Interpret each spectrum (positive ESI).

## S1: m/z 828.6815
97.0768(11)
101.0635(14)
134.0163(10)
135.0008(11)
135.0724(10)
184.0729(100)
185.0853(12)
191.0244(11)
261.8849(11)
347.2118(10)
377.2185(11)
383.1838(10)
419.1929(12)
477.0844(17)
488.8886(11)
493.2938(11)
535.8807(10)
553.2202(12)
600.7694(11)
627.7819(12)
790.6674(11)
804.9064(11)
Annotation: Lipid: PC O-40:2 (C48H94NO7P, [M+H]+). It comes off at 7.8 min.
Peak formulas, by exact mass: 790.6674 = C45H93NO7P+ (C3H2 lost) | 184.0729 = C5H15NO4P+

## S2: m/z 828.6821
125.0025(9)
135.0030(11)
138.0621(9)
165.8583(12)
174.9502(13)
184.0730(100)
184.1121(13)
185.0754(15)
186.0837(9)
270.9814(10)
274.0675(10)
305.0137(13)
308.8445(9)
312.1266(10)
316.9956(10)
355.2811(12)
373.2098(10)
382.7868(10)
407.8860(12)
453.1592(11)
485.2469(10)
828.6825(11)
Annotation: Level 3: PC O-40:2 | C48H94NO7P | [M+H]+. Sum composition; the individual chains are not resolved. It comes off at 8.3 min.
Peak formulas, by exact mass: 184.1121 = C13H14N+ | 184.0730 = C5H15NO4P+

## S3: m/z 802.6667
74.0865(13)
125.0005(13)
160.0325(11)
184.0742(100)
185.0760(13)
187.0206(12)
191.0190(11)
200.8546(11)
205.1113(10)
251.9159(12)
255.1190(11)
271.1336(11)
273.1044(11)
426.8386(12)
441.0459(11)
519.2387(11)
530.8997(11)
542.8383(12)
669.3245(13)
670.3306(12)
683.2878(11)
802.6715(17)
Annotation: Level 3: PC O-38:1 | C46H92NO7P | [M+H]+. It comes off at 8.8 min.
Peak formulas, by exact mass: 802.6715 = C46H93NO7P+ (precursor) | 271.1336 = C17H19O3+ | 184.0742 = C5H15NO4P+ | 125.0005 = C2H6O4P+

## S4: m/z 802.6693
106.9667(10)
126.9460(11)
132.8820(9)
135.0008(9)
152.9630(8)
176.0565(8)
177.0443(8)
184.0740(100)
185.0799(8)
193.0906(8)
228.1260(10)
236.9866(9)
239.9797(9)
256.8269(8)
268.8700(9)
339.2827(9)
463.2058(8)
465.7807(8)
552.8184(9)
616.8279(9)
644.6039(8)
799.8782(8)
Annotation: [M+H]+ of PC O-38:1, C46H92NO7P (rule-based lipid annotation). It comes off at 9.4 min.
Peak formulas, by exact mass: 184.0740 = C5H15NO4P+

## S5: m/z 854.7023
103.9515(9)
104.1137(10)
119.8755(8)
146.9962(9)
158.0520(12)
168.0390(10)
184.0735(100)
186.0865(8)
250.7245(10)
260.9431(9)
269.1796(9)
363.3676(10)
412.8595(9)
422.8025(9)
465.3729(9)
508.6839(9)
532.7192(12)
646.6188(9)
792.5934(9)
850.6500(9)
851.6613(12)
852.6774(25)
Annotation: Lipid: PC O-42:3 (C50H96NO7P, [M+H]+). It comes off at 9.7 min.
Peak formulas, by exact mass: 184.0735 = C5H15NO4P+

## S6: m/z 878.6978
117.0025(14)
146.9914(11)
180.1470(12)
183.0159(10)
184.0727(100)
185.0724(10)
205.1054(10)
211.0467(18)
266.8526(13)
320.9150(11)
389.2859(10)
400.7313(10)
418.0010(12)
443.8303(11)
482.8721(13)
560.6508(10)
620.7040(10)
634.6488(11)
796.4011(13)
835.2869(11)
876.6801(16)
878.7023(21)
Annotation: Lipid: PC O-44:5 (C52H96NO7P, [M+H]+). It comes off at 9.8 min.
Peak formulas, by exact mass: 878.7023 = C52H97NO7P+ (precursor) | 634.6488 = C42H84NO2+ | 620.7040 = C43H90N+ | 389.2859 = C28H37O+ | 184.0727 = C5H15NO4P+

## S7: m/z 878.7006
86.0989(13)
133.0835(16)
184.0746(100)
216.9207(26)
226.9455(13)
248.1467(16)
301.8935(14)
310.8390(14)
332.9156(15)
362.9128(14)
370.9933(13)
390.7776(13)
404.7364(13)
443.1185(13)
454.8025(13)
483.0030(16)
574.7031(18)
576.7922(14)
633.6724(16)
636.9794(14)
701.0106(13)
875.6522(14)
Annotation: [M+H]+ of PC O-44:5, C52H96NO7P (rule-based lipid annotation). It comes off at 10.1 min.
Peak formulas, by exact mass: 184.0746 = C12H10NO+

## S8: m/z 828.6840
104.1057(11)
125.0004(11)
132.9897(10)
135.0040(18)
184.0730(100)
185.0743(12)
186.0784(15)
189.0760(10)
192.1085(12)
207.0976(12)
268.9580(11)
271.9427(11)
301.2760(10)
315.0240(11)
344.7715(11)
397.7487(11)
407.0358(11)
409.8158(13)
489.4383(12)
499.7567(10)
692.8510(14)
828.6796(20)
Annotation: [M+H]+ of PC O-40:2, C48H94NO7P (rule-based lipid annotation). It comes off at 10.2 min.
Peak formulas, by exact mass: 828.6796 = C48H95NO7P+ (precursor) | 301.2760 = C21H35N+• | 184.0730 = C5H15NO4P+ | 125.0004 = C2H6O4P+

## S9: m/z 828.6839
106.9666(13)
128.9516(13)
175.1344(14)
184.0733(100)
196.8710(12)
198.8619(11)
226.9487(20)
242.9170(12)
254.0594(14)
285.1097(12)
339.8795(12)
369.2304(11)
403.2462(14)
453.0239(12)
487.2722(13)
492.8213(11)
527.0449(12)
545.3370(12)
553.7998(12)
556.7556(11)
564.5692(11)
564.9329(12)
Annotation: ether phosphatidylcholine; PC O-40:2; C48H94NO7P; [M+H]+. It comes off at 10.3 min.
Peak formulas, by exact mass: 564.5692 = C37H74NO2+ | 285.1097 = C10H22O7P+ | 184.0733 = C5H15NO4P+ | 175.1344 = C12H17N+•

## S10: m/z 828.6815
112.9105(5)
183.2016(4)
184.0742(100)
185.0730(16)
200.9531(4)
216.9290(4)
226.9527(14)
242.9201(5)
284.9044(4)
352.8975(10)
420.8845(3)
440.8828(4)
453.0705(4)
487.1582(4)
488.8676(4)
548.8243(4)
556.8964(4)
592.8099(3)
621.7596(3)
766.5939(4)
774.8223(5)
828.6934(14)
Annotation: [M+H]+ of PC O-40:2, C48H94NO7P (rule-based lipid annotation). It comes off at 13.3 min.
Peak formulas, by exact mass: 828.6934 = C48H95NO7P+ (precursor) | 184.0742 = C5H15NO4P+

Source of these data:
Sample origin: Homo sapiens
Instrument: maXis
Method: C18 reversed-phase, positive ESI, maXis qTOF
Material: mouth rinse
Title: Cross Sectional CF Sputum Samples
MassIVE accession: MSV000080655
